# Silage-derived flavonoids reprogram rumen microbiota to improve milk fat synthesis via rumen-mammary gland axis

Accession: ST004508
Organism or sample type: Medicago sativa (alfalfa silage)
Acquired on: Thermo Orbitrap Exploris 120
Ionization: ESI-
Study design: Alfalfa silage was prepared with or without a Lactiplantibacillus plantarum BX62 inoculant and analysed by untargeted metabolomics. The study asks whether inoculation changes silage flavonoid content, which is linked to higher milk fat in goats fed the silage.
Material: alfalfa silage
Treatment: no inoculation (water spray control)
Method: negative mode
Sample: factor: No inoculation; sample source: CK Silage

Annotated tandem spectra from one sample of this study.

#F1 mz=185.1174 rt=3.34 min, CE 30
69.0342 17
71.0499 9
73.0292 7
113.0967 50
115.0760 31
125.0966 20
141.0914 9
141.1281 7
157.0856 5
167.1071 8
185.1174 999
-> Peaks explained: 125.0966 C8H13O-, 115.0760 C6H11O2-, 113.0967 C7H13O-. Ion formula C10H17O3-; adduct and structure open.

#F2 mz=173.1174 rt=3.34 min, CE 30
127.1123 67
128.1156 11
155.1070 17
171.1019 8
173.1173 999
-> Peaks explained: 155.1070 C9H15O2-, 127.1123 C8H15O-. Ion formula C9H17O3-; adduct and structure open.

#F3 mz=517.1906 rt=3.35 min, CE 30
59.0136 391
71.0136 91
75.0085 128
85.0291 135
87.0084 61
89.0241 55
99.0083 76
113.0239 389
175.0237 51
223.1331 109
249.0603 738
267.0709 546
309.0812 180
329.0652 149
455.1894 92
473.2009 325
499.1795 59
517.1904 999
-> Fragment formulas: 267.0709 C9H15O9-, 249.0603 C9H13O8-, 113.0239 C5H5O3-, 59.0136 C2H3O2-. Ion C23H33O13-, likely [M-H]- of C23H34O13; structure open.
